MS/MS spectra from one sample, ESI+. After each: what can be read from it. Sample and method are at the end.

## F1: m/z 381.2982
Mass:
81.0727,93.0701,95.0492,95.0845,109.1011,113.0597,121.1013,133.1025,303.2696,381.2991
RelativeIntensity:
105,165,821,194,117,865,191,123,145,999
C21H42NaO4+; most likely C21H42O4 as [M+Na]+. No structure assigned. Likely class: Fatty Acyls. This ion alone may not settle the call. Eluted at 415 s.
Peak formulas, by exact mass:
  93.0701 = C7H9+
  95.0492 = C6H7O+
  109.1011 = C8H13+
  113.0597 = C6H9O2+
  121.1013 = C9H13+
  303.2696 = C21H35O+ loss of H7NaO3
  381.2991 = precursor

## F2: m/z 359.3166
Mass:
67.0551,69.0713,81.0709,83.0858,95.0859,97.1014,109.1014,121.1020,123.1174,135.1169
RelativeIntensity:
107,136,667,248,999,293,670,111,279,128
C21H43O4+; most likely C21H42O4 as [M+H]+. No structure assigned. Likely class: Fatty Acyls. Eluted at 416 s.
Possible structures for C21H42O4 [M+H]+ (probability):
  CCCCCCCCCCCCCCCC(O)CC(O)COC(C)=O (in silico) (19%)
  methyl 3,8-dihydroxyicosanoate, CCCCCCCCCCCCC(O)CCCCC(O)CC(=O)OC (3%)
  something else (78%)
Peak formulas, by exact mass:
  67.0551 = C5H7+
  81.0709 = C6H9+
  83.0858 = C6H11+
  95.0859 = C7H11+
  97.1014 = C7H13+
  109.1014 = C8H13+
  121.1020 = C9H13+
  123.1174 = C9H15+
  135.1169 = C10H15+

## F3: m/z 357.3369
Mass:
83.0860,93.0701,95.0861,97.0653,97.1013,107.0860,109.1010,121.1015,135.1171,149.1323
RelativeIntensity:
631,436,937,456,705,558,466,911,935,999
C22H45O3+; most likely C22H44O3 as [M+H]+. No structure assigned. Likely class: Fatty Acyls. Eluted at 419 s.
Possible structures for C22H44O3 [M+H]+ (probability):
  22-hydroxydocosanoate, O=C(O)CCCCCCCCCCCCCCCCCCCCCO (35%)
  9-hydroxydocosanoic acid, CCCCCCCCCCCCCC(O)CCCCCCCC(=O)O (7%)
  something else (58%)
Peak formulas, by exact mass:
  83.0860 = C6H11+
  93.0701 = C7H9+
  95.0861 = C7H11+
  97.0653 = C6H9O+
  97.1013 = C7H13+
  107.0860 = C8H11+
  109.1010 = C8H13+
  121.1015 = C9H13+
  135.1171 = C10H15+
  149.1323 = C11H17+

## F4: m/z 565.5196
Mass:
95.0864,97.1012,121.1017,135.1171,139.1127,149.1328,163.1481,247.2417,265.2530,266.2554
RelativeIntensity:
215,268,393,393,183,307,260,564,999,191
Ion formula C36H69O4+; adduct and structure open. Likely class: Fatty Acyls. Eluted at 428 s.
Peak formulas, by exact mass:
  95.0864 = C7H11+
  97.1012 = C7H13+
  121.1017 = C9H13+
  135.1171 = C10H15+
  139.1127 = C9H15O+
  149.1328 = C11H17+
  163.1481 = C12H19+
  247.2417 = C18H31+
  265.2530 = C18H33O+

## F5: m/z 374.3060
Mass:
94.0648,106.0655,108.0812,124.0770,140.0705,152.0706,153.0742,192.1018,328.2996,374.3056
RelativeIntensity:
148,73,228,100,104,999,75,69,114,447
Ion formula C24H40NO2+; adduct and structure open. Eluted at 443 s.
Peak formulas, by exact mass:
  94.0648 = C6H8N+
  106.0655 = C7H8N+
  108.0812 = C7H10N+
  140.0705 = C7H10NO2+
  152.0706 = C8H10NO2+
  192.1018 = C11H14NO2+
  328.2996 = C23H38N+ loss of CH2O2
  374.3056 = precursor

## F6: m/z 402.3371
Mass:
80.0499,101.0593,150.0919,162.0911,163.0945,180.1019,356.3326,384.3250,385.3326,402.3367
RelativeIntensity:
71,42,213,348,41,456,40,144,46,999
C26H44NO2+; most likely C26H43NO2 as [M+H]+. No structure assigned. Eluted at 454 s.
Peak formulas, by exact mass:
  80.0499 = C5H6N+
  101.0593 = C5H9O2+
  150.0919 = C9H12NO+
  162.0911 = C10H12NO+
  180.1019 = C10H14NO2+
  356.3326 = C25H42N+ loss of CH2O2
  402.3367 = precursor

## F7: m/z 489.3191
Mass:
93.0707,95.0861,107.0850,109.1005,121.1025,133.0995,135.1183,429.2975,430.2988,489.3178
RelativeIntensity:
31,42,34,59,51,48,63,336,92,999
C27H46NaO6+; most likely C27H46O6 as [M+Na]+. No structure assigned. Likely class: Prenol lipids. Eluted at 462 s.
Possible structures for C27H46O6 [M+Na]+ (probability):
  CC(=O)OCCC(CCCC1(C)C(C)CCC2(C)C(COC(C)=O)CCCC12)COC(C)=O (in silico) (11%)
  CC(=O)OCCC(C)CCC1(C)C(C)C(OC(C)=O)C(OC(C)=O)C2C(C)(C)CCCC21C (in silico) (5%)
  something else (84%)
Peak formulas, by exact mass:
  93.0707 = C7H9+
  95.0861 = C7H11+
  107.0850 = C8H11+
  109.1005 = C8H13+
  429.2975 = C25H42NaO4+ loss of C2H4O2
  489.3178 = precursor

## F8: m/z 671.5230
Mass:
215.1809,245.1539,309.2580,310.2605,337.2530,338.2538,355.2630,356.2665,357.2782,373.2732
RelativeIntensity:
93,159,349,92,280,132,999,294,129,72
C42H71O6+; most likely C42H70O6 as [M+H]+. No structure assigned. Likely class: Steroids and steroid derivatives. Eluted at 479 s.
Peak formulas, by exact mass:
  245.1539 = C16H21O2+
  309.2580 = C23H33+
  337.2530 = C24H33O+
  355.2630 = C24H35O2+
  357.2782 = C24H37O2+
  373.2732 = C24H37O3+

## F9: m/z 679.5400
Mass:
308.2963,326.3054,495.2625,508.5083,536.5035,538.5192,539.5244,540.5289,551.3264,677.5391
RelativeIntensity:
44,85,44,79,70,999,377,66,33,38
[M+H]+ of PE-Cer 34:0;O3, C36H75N2O7P. Eluted at 483 s.
Peak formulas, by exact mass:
  308.2963 = C20H38NO+
  326.3054 = C20H40NO2+
  508.5083 = C33H66NO2+
  536.5035 = C34H66NO3+
  538.5192 = C34H68NO3+

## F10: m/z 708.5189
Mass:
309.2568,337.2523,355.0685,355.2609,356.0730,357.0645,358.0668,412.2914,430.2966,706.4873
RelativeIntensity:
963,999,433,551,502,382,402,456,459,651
Unassigned. Eluted at 494 s.

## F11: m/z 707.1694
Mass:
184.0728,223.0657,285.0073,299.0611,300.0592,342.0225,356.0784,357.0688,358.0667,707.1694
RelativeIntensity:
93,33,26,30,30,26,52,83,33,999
Unassigned. Eluted at 497 s.

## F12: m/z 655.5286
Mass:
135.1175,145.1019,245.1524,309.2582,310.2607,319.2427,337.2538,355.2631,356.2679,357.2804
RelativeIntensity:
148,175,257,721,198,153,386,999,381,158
C42H71O5+; most likely C42H70O5 as [M+H]+. No structure assigned. Likely class: Steroids and steroid derivatives. Eluted at 499 s.
Possible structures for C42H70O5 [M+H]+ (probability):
  12-keto lithocholic acid-oleic acid, CCCCCCCCC=CCCCCCCCC(=O)OC1CCC2(C)C(CCC3C2CC(=O)C2(C)C(C(C)CCC(=O)O)CCC32)C1 (in silico) (19%)
  something else (81%)
Peak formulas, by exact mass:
  135.1175 = C10H15+
  145.1019 = C11H13+
  309.2582 = C23H33+
  319.2427 = C24H31+
  337.2538 = C24H33O+
  355.2631 = C24H35O2+
  357.2804 = C24H37O2+

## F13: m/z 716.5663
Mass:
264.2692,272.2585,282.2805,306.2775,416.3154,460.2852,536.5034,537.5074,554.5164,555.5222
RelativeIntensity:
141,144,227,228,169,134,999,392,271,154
C40H78NO9+; most likely C40H77NO9 as [M+H]+. No structure assigned. Likely class: Sphingolipids. Eluted at 501 s.
Peak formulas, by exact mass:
  264.2692 = C18H34N+
  272.2585 = C16H34NO2+
  282.2805 = C18H36NO+
  536.5034 = C34H66NO3+
  554.5164 = C34H68NO4+

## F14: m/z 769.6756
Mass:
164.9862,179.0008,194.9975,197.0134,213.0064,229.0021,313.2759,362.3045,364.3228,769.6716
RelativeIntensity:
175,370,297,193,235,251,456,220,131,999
No annotation. Eluted at 502 s.

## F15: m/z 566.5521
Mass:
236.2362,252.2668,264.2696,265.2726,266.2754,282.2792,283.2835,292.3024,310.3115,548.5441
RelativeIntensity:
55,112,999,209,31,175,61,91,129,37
ceramide; Cer 18:1;O2/18:0; C36H71NO3; [M+H]+. Double-bond positions are not determined. Eluted at 520 s.
Peak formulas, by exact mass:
  264.2696 = C18H34N+
  282.2792 = C18H36NO+
  310.3115 = C20H40NO+

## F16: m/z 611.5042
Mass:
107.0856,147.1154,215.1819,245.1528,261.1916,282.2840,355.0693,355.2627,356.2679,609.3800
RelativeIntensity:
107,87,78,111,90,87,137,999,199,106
Ion formula C40H67O4+; adduct and structure open. Likely class: Steroids and steroid derivatives. Eluted at 552 s.
Peak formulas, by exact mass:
  107.0856 = C8H11+
  355.2627 = C24H35O2+

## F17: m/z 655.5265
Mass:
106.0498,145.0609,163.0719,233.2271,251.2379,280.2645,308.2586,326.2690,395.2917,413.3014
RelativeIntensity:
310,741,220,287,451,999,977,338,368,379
C37H71N2O7+; most likely C37H70N2O7 as [M+H]+. No structure assigned. Likely class: Carboxylic acids and derivatives. Eluted at 554 s.
Possible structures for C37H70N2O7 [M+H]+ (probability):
  CC(C)CCCCCCCCCCCC(=O)OC(CCCCCCCCCCCC(C)C)CC(=O)NCC(=O)NC(CO)C(=O)O (49%)
  NAGlySer 15:0/17:0, CCCCCCCCCCCCCCC(=O)OC(CCCCCCCC)CCCCCCCC(=O)NCC(=O)NC(CO)C(=O)O (5%)
  something else (46%)
Peak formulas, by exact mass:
  106.0498 = C3H8NO3+
  145.0609 = C5H9N2O3+
  163.0719 = C5H11N2O4+
  233.2271 = C17H29+
  251.2379 = C17H31O+
  280.2645 = C18H34NO+
  308.2586 = C19H34NO2+
  326.2690 = C19H36NO3+
  395.2917 = C22H39N2O4+
  413.3014 = C22H41N2O5+

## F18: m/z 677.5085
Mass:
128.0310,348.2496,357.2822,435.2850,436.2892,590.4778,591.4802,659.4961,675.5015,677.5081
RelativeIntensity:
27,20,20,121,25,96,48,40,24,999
C37H70N2NaO7+; most likely C37H70N2O7 as [M+Na]+. No structure assigned. Likely class: Carboxylic acids and derivatives. Eluted at 554 s.
Possible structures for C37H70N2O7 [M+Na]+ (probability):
  CC(C)CCCCCCCCCCCC(=O)OC(CCCCCCCCCCCC(C)C)CC(=O)NCC(=O)NC(CO)C(=O)O (48%)
  NAGlySer 15:0/17:0, CCCCCCCCCCCCCCC(=O)OC(CCCCCCCC)CCCCCCCC(=O)NCC(=O)NC(CO)C(=O)O (7%)
  CCCC(C)CCCCCCCCCC(CC(=O)NCC(=O)NC(CO)C(=O)O)OC(=O)CCCCCCCCCCCC(C)C (5%)
  something else (40%)
Peak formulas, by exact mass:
  435.2850 = C22H40N2NaO5+
  659.4961 = C37H68N2NaO6+ loss of H2O

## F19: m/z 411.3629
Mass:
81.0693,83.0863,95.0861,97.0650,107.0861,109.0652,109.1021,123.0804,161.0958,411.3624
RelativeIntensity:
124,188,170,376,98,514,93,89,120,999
C29H47O+; most likely C29H46O as [M+H]+. No structure assigned. Likely class: Steroids and steroid derivatives. Eluted at 564 s.
Possible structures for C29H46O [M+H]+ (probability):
  Stigmasta-4,22-dien-3-one, CCC(C=CC(C)C1CCC2C3CCC4=CC(=O)CCC4(C)C3CCC12C)C(C)C (21%)
  C=C(CCC(C)C1CCC2C3CCC4=CC(=O)CCC4(C)C3CCC12C)C(C)CC (3%)
  something else (76%)
Peak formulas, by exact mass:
  81.0693 = C6H9+
  83.0863 = C6H11+
  95.0861 = C7H11+
  97.0650 = C6H9O+
  107.0861 = C8H11+
  109.0652 = C7H9O+
  109.1021 = C8H13+
  123.0804 = C8H11O+
  161.0958 = C11H13O+
  411.3624 = precursor

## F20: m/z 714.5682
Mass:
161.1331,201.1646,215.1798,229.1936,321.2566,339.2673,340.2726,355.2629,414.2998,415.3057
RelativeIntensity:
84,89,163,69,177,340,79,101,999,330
C44H76NO6+; most likely C44H75NO6 as [M+H]+. No structure assigned. Likely class: Steroids and steroid derivatives. Eluted at 564 s.
Possible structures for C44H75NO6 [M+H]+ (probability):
  CCCCCCCCC=CCCCCCCCC(=O)OC1CCC2(C)C(CCC3C2CC(O)C2(C)C(C(C)CCC(=O)NCC(=O)O)CCC32)C1 (in silico) (14%)
  something else (86%)
Peak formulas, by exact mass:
  161.1331 = C12H17+
  201.1646 = C15H21+
  215.1798 = C16H23+
  355.2629 = C24H35O2+
  414.2998 = C26H40NO3+
